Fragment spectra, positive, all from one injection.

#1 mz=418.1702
'69.034' '91' C4H5O+
'81.034' '72' C5H5O+
'85.029' '893' C4H5O2+
'87.008' '154' C3H3O3+
'97.029' '187' C5H5O2+
'99.044' '103' C5H7O2+
'105.018' '820' C3H5O4+
'109.029' '276' C6H5O2+
'127.039' '999' C6H7O3+
'135.080' '705' C9H11O+
'145.049' '574' C6H9O4+
'159.029' '194' C6H7O5+
'177.091' '139' C11H13O2+
'189.039' '84' C7H9O6+
'231.049' '355' C9H11O7+
'243.101' '58' C15H15O3+
'249.062' '63'
'261.112' '79' C15H17O4+
Likely formula C18H24O10 ([M+NH4]+, ion C18H28NO10+). Retention 4.9 min.

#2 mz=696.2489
'71.050' '56' C4H7O+
'85.029' '70' C4H5O2+
'109.029' '49' C6H5O2+
'127.039' '95' C6H7O3+
'147.044' '999' C9H7O2+
'165.054' '143' C9H9O3+
'291.085' '48' C15H15O6+
'395.048' '41'
'395.097' '577' C18H19O10+
Likely formula C32H38O16 ([M+NH4]+, ion C32H42NO16+). Class: Cinnamic acids and derivatives. Retention 5.2 min.

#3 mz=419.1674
'147.044' '49' C9H7O2+
'185.042' '625' C6H10NaO5+
'257.114' '954' C14H18NaO3+
'419.168' '999' C20H28NaO8+ (precursor)
Ion formula C20H28NaO8+; adduct and structure open. Retention 5.1 min.

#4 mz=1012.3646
'83.050' '73' C5H7O+
'111.044' '74' C6H7O2+
'147.044' '999' C9H7O2+
'151.039' '221' C8H7O3+
'163.039' '95' C9H7O3+
'165.055' '753' C9H9O3+
'193.050' '59' C10H9O4+
'207.065' '41' C11H11O4+
'225.076' '116' C11H13O5+
'257.081' '45' C15H13O4+
'261.076' '72' C14H13O5+
'275.091' '99' C15H15O5+
'309.097' '370' C15H17O7+
Likely formula C46H58O24 ([M+NH4]+, ion C46H62NO24+). Retention 5.1 min.

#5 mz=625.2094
'221.078' '69' C10H14NaO4+
'247.057' '68' C11H12NaO5+
'265.067' '52'
'413.121' '66' C20H22NaO8+
'427.133' '65'
'431.131' '347' C20H24NaO9+
'445.146' '886' C21H26NaO9+
'447.162' '40' C21H28NaO9+
'463.157' '948' C21H28NaO10+
'625.210' '999' C27H38NaO15+ (precursor)
Likely formula C27H38O15 ([M+Na]+, ion C27H38NaO15+). Retention 5.3 min.
Candidates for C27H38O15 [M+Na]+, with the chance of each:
- CC=C1C(OC2OC(CO)C(O)C(O)C2O)OC=C(C(=O)OC)C1CC(=O)OCC(C(=O)O)C1CCC(C)C1C(=O)O: 32%
- not listed: 68%

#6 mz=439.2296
'163.934' '11'
'191.104' '68' C10H16NaO2+
'201.037' '21' C6H10NaO6+
'203.052' '240' C6H12NaO6+
'257.044' '18'
'259.167' '68' C15H24NaO2+
'261.182' '109' C15H26NaO2+
'285.077' '22'
'287.038' '16'
'395.172' '13'
'439.230' '999' C21H36NaO8+ (precursor)
Likely formula C21H36O8 ([M+Na]+, ion C21H36NaO8+). Retention 5.0 min.

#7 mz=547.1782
'353.099' '244' C18H18NaO6+
'367.115' '46' C19H20NaO6+
'369.130' '85' C19H22NaO6+
'385.125' '730' C19H22NaO7+
'547.178' '999' C25H32NaO12+ (precursor)
Likely formula C25H32O12 ([M+Na]+, ion C25H32NaO12+). Retention 5.1 min.
Candidates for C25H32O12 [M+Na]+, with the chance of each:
- Ligstroside, CC=C1C(OC2OC(CO)C(O)C(O)C2O)OC=C(C(=O)OC)C1CC(=O)OCCc1ccc(O)cc1: 50%
- CC=C1C(OC2OC(CO)C(O)C(O)C2O)OC=C(C(=O)OC)C1CC(=O)Oc1ccccc1CCO: 4%
- not listed: 46%

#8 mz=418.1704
'69.034' '112' C4H5O+
'81.034' '118' C5H5O+
'85.029' '165' C4H5O2+
'87.008' '67' C3H3O3+
'97.029' '303' C5H5O2+
'99.044' '209' C5H7O2+
'105.018' '202' C3H5O4+
'127.039' '999' C6H7O3+
'135.080' '811' C9H11O+
'145.049' '759' C6H9O4+
'231.050' '763' C9H11O7+
'249.060' '243' C9H13O8+
Likely formula C18H24O10 ([M+NH4]+, ion C18H28NO10+). Retention 4.9 min.

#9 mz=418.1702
'69.034' '71' C4H5O+
'81.034' '72' C5H5O+
'85.029' '821' C4H5O2+
'87.008' '160' C3H3O3+
'97.029' '245' C5H5O2+
'99.045' '105' C5H7O2+
'105.018' '859' C3H5O4+
'109.029' '290' C6H5O2+
'127.039' '999' C6H7O3+
'135.080' '774' C9H11O+
'145.049' '554' C6H9O4+
'159.029' '127' C6H7O5+
'177.090' '124' C11H13O2+
'211.169' '363'
'213.039' '123' C9H9O6+
'231.050' '459' C9H11O7+
'243.099' '88'
'261.114' '86'
Level 3: related to the [M+NH4]+ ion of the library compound, Cc1cc(OC2OC(COC(=O)CC(=O)O)C(O)C(O)C2O)c(C(C)C)cc1O, with -CH2 (-14.0157 Da). Likely C18H24O10, observed as [M+NH4]+. The formula is firmer than the structure. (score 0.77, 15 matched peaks). Retention 4.9 min.

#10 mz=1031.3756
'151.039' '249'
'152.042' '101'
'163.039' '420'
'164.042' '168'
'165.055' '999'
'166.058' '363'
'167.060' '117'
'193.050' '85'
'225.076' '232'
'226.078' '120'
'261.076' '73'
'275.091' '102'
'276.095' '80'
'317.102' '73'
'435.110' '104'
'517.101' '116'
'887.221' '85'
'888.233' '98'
No confident match or formula. Retention 5.2 min.

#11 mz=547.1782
'255.083' '77' C10H16NaO6+
'283.057' '25' C14H12NaO5+
'315.083' '233' C15H16NaO6+
'353.099' '45' C18H18NaO6+
'385.076' '27' C16H17O11+
'385.125' '484' C19H22NaO7+
'547.178' '999' C25H32NaO12+ (precursor)
Likely formula C25H32O12 ([M+Na]+, ion C25H32NaO12+). Retention 5.3 min.
Candidates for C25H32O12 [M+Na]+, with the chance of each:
- C=CC1C(OC2OC(CO)C(O)C(O)C2O)OC=C(C(=O)OC)C1CC(=O)OCCc1ccc(O)cc1 (in silico): 16%
- not listed: 84%

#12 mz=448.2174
'125.060' '330' C7H9O2+
'139.075' '96' C8H11O2+
'143.070' '378' C7H11O3+
'145.101' '142' C11H13+
'151.075' '88' C9H11O2+
'157.086' '214' C8H13O3+
'159.117' '97' C12H15+
'163.112' '220' C11H15O+
'173.096' '182' C12H13O+
'177.127' '128' C12H17O+
'187.111' '324' C13H15O+
'191.106' '143' C12H15O2+
'205.122' '723' C13H17O2+
'215.106' '999' C14H15O2+
'223.133' '131' C13H19O3+
'233.117' '811' C14H17O3+
'251.127' '411' C14H19O4+
'269.138' '312' C14H21O5+
Likely formula C20H30O10 ([M+NH4]+, ion C20H34NO10+). Retention 4.9 min.
Candidates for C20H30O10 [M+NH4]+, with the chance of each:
- CC(C=CC(=O)O)=CC=CCC(OC1OC(CO)C(O)C(O)C1O)C(C)CC(=O)O: 41%
- not listed: 59%

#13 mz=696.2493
'71.050' '89' C4H7O+
'85.029' '88' C4H5O2+
'88.866' '63'
'92.127' '72'
'129.055' '59' C6H9O3+
'147.044' '999' C9H7O2+
'163.039' '112' C9H7O3+
'165.055' '141' C9H9O3+
'292.740' '67'
'395.097' '227' C18H19O10+
'680.016' '81'
Likely formula C32H38O16 ([M+NH4]+, ion C32H42NO16+). Retention 5.2 min.

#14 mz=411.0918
'109.029' '59' C6H5O2+
'127.039' '44' C6H7O3+
'163.039' '999' C9H7O3+
'249.110' '116'
'378.841' '41'
Ion formula C18H19O11+; adduct and structure open. Retention 5.1 min.

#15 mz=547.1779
'353.099' '317' C18H18NaO6+
'367.114' '82' C19H20NaO6+
'369.130' '134' C19H22NaO6+
'385.125' '871' C19H22NaO7+
'547.178' '999' C25H32NaO12+ (precursor)
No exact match. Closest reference: a known compound, COC(=O)C1=COC(OC2OC(CO)C(O)C(O)C2O)C(=CCOC(=O)C=Cc2ccccc2)C1CC(=O)OCCc1ccc(O)cc1 ([M+Na]+ 693.2154), shifted by -146.0368 (-C9H6O2). That gives C25H32O12 ([M+Na]+). The link is tentative. Retention 5.4 min.

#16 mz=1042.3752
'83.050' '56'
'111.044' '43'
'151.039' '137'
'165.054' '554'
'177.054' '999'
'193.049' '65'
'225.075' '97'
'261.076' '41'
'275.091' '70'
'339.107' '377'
No annotation. Retention 5.1 min.

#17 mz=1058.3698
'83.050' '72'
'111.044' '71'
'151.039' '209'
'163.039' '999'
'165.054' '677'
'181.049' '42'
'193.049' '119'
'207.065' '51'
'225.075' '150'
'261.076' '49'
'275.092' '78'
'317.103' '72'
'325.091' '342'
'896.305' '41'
No confident match or formula. Retention 4.8 min.

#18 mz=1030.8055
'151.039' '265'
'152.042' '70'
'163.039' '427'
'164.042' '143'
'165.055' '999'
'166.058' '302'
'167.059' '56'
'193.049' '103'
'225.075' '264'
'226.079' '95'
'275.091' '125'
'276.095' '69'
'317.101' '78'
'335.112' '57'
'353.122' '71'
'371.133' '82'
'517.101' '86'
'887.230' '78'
Unknown. Retention 5.2 min.

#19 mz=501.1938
'207.099' '367' C10H16NaO3+
'317.084' '550' C11H18NaO9+
'501.192' '999' C21H34NaO12+ (precursor)
Likely formula C21H34O12 ([M+Na]+, ion C21H34NaO12+). Retention 5.0 min.
Candidates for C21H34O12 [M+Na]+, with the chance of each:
- CC(C)(O)C1CC=C(C(=O)OC2OC(COC3OCC(O)C(O)C3O)C(O)C(O)C2O)CC1: 16%
- not listed: 84%

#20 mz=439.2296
'137.060' '20' C8H9O2+
'191.104' '44' C10H16NaO2+
'201.037' '31' C6H10NaO6+
'203.052' '317' C6H12NaO6+
'259.166' '117' C15H24NaO2+
'261.182' '153' C15H26NaO2+
'277.141' '17' C14H22NaO4+
'439.230' '999' C21H36NaO8+ (precursor)
Likely formula C21H36O8 ([M+Na]+, ion C21H36NaO8+). Retention 5.0 min.

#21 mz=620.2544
'151.039' '423' C8H7O3+
'165.054' '999' C9H9O3+
'193.049' '175' C10H9O4+
'199.096' '473' C10H15O4+
'207.065' '66' C11H11O4+
'225.075' '207' C11H13O5+
'331.117' '681' C18H19O6+
'373.128' '60'
'391.138' '124'
Likely formula C27H38O15 ([M+NH4]+, ion C27H42NO15+). Retention 5.3 min.
Candidates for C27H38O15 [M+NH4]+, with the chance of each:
- CC=C1C(OC2OC(CO)C(O)C(O)C2O)OC=C(C(=O)OC)C1CC(=O)OCC(C(=O)O)C1CCC(C)C1C(=O)O: 38%
- not listed: 62%

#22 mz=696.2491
'71.050' '49' C4H7O+
'85.029' '74' C4H5O2+
'109.029' '53' C6H5O2+
'127.039' '92' C6H7O3+
'147.044' '999' C9H7O2+
'165.054' '127' C9H9O3+
'395.097' '488' C18H19O10+
Likely formula C32H38O16 ([M+NH4]+, ion C32H42NO16+). Retention 5.1 min.

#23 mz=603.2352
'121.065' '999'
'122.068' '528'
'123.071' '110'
Unknown. Retention 5.4 min.

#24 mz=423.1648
'151.039' '197' C8H7O3+
'165.054' '999' C9H9O3+
'199.096' '97' C10H15O4+
'331.117' '318' C18H19O6+ (C3H8O3 lost)
Ion formula C21H27O9+; adduct and structure open. Retention 5.3 min.

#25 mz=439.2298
'191.104' '48' C10H16NaO2+
'201.037' '28' C6H10NaO6+
'203.052' '158' C6H12NaO6+
'259.167' '78' C15H24NaO2+
'261.182' '103' C15H26NaO2+
'439.230' '999' C21H36NaO8+ (precursor)
Likely formula C21H36O8 ([M+Na]+, ion C21H36NaO8+). Retention 5.0 min.

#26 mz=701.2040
'100.069' '62'
'278.947' '73'
'285.222' '91'
'455.715' '77'
'469.144' '90'
'511.162' '334'
'555.145' '678' C26H28NaO12+
'615.209' '173'
'657.213' '999' C31H38NaO14+ (CO2 lost)
'701.205' '756' C32H38NaO16+ (precursor)
Likely formula C32H38O16 ([M+Na]+, ion C32H38NaO16+). Retention 5.2 min.

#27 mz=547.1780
'353.099' '201' C18H18NaO6+
'369.132' '90'
'385.125' '717' C19H22NaO7+
'547.179' '999' C25H32NaO12+ (precursor)
Likely formula C25H32O12 ([M+Na]+, ion C25H32NaO12+). Class: Prenol lipids. Retention 5.1 min.
Candidates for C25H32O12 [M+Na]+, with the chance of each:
- Ligstroside, CC=C1C(OC2OC(CO)C(O)C(O)C2O)OC=C(C(=O)OC)C1CC(=O)OCCc1ccc(O)cc1: 50%
- CC=C1C(OC2OC(CO)C(O)C(O)C2O)OC=C(C(=O)OC)C1CC(=O)Oc1ccccc1CCO: 4%
- not listed: 46%

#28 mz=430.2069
'70.938' '52'
'72.027' '50'
'99.044' '180' C5H7O2+
'107.086' '83' C8H11+
'121.066' '69' C8H9O+
'145.101' '210' C11H13+
'159.117' '200' C12H15+
'173.096' '327' C12H13O+
'183.854' '65'
'187.111' '443' C13H15O+
'205.122' '639' C13H17O2+
'215.106' '999' C14H15O2+
'233.117' '363' C14H17O3+
'278.206' '76'
Likely formula C20H28O9 ([M+NH4]+, ion C20H32NO9+). Retention 5.4 min.

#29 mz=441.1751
'95.050' '71' C6H7O+
'123.044' '97' C7H7O2+
'151.039' '587' C8H7O3+
'165.055' '999' C9H9O3+
'181.085' '79'
'193.049' '221' C10H9O4+
'199.096' '385' C10H15O4+
'225.075' '77' C11H13O5+
'331.118' '611' C18H19O6+
'420.684' '75'
Ion formula C21H29O10+; adduct and structure open. This ion alone may not settle the call. Retention 5.3 min.

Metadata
Source: Osmanthus fragrans
Instrument: Orbitrap Fusion
Setting: botanical garden, adult live plants
Material: flower
Study: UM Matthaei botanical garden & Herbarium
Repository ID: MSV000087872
